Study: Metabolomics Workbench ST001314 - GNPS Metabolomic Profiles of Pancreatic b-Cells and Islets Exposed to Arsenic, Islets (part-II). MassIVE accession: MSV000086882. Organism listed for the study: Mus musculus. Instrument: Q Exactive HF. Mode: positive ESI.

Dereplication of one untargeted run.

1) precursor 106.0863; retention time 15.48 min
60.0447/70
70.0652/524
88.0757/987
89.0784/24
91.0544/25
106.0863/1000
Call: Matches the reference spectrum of Diethanolamine. Formula C4H11NO2, ion [M+H]+, structure OCCNCCO.
Annotated peaks: 60.0447 C2H6NO+ loss of C2H6O; 70.0652 C4H8N+ loss of 2 H2O; 88.0757 C4H10NO+ loss of H2O; 106.0863 precursor

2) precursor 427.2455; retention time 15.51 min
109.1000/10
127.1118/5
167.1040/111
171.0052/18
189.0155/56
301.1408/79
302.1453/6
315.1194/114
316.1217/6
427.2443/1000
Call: C24H36NaO5+; most likely C24H36O5 as [M+Na]+. No structure assigned.
Possible structures for C24H36O5 [M+Na]+ (probability): CCCCC(CC)COC(=O)c1ccccc1C(=O)OCC(CC)CCC(C)=O (in silico): 0.08; 2-O-octanoyl 1-O-octyl benzene-1,2-dicarboxylate, CCCCCCCCOC(=O)c1ccccc1C(=O)OC(=O)CCCCCCC: 0.05; something else: 0.87
Annotated peaks: 127.1118 C8H15O+; 167.1040 C8H16NaO2+; 189.0155 C8H6NaO4+; 301.1408 C16H22NaO4+; 315.1194 C16H20NaO5+; 427.2443 precursor

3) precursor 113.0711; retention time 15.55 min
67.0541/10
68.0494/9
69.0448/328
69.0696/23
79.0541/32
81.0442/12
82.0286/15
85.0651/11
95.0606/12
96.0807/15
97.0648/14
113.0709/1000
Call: Composition C5H9N2O+; not identified further. Possibly formed in the source.
Annotated peaks: 69.0448 C3H5N2+ loss of C2H4O; 82.0286 C4H4NO+ loss of CH5N; 113.0709 precursor

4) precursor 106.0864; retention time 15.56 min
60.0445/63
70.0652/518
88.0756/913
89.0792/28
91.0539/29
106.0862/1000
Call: Diethanolamine, OCCNCCO; C4H11NO2, [M+H]+. No standard was run. Likely class: Organonitrogen compounds.
Possible structures for C4H11NO2 [M+H]+ (probability): Diethanolamine, OCCNCCO: 0.92; something else: 0.08
Annotated peaks: 60.0445 C2H6NO+ loss of C2H6O; 70.0652 C4H8N+ loss of 2 H2O; 88.0756 C4H10NO+ loss of H2O; 106.0862 precursor

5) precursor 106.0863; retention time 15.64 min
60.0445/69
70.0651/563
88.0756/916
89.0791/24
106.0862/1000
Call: Diethanolamine, OCCNCCO; C4H11NO2, [M+H]+. No standard was run.
Possible structures for C4H11NO2 [M+H]+ (probability): Diethanolamine, OCCNCCO: 0.92; something else: 0.08
Annotated peaks: 60.0445 C2H6NO+ loss of C2H6O; 70.0651 C4H8N+ loss of 2 H2O; 88.0756 C4H10NO+ loss of H2O; 106.0862 precursor

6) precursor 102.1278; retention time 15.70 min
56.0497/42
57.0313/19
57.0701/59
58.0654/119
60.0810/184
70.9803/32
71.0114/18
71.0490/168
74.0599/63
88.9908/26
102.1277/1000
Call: Composition C6H16N+; not identified further.
Annotated peaks: 57.0701 C4H9+ loss of C2H7N; 58.0654 C3H8N+ loss of C3H8; 60.0810 C3H10N+ loss of C3H6; 102.1277 precursor

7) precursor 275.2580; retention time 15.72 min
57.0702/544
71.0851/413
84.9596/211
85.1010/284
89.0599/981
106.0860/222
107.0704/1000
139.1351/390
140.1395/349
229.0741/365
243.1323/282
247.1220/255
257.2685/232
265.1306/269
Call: C16H35O3+; most likely C16H34O3 as [M+H]+. No structure assigned.
Possible structures for C16H34O3 [M+H]+ (probability): 2-(2-dodecoxyethoxy)ethanol, CCCCCCCCCCCCOCCOCCO: 0.46; 2-[2-(9-methylundecoxy)ethoxy]ethanol, CCC(C)CCCCCCCCOCCOCCO: 0.03; something else: 0.51
Annotated peaks: 57.0702 C4H9+; 71.0851 C5H11+; 85.1010 C6H13+; 107.0704 C4H11O3+

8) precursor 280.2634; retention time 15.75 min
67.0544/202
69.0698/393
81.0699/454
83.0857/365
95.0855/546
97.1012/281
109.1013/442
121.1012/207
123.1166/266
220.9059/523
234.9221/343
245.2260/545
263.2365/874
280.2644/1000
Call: Composition C18H34NO+; not identified further.
Annotated peaks: 67.0544 C5H7+; 69.0698 C5H9+; 81.0699 C6H9+; 83.0857 C6H11+; 95.0855 C7H11+; 97.1012 C7H13+; 109.1013 C8H13+; 121.1012 C9H13+; 123.1166 C9H15+; 245.2260 C18H29+ loss of H2O + NH3; 263.2365 C18H31O+ loss of NH3; 280.2644 precursor

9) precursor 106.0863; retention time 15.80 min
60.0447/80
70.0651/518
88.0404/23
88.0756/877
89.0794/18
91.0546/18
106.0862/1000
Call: Composition C4H12NO2+; not identified further.
Annotated peaks: 60.0447 C2H6NO+ loss of C2H6O; 70.0651 C4H8N+ loss of 2 H2O; 88.0756 C4H10NO+ loss of H2O; 106.0862 precursor

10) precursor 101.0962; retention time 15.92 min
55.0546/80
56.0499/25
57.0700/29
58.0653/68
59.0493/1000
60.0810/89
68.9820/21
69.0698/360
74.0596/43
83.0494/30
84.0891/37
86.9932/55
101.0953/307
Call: Composition C6H13O+; not identified further.
Annotated peaks: 55.0546 C4H7+ loss of C2H6O; 59.0493 C3H7O+ loss of C3H6; 69.0698 C5H9+ loss of CH4O; 101.0953 precursor

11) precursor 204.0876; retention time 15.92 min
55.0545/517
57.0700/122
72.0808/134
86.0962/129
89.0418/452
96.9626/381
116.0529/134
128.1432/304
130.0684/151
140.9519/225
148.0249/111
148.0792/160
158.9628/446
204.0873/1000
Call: Composition C9H18NS2+; not identified further. Another ion of the same compound would help confirm this.
Annotated peaks: 55.0545 C4H7+; 57.0700 C4H9+; 72.0808 C4H10N+; 86.0962 C5H12N+; 89.0418 C4H9S+; 116.0529 C5H10NS+ loss of C4H8S; 128.1432 C8H18N+ loss of CS2; 130.0684 C6H12NS+ loss of C3H6S; 148.0249 C5H10NS2+ loss of C4H8; 204.0873 precursor

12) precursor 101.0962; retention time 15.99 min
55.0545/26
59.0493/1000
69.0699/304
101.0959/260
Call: Composition C6H13O+; not identified further. Likely class: Organooxygen compounds.
Annotated peaks: 59.0493 C3H7O+ loss of C3H6; 69.0699 C5H9+ loss of CH4O; 101.0959 precursor
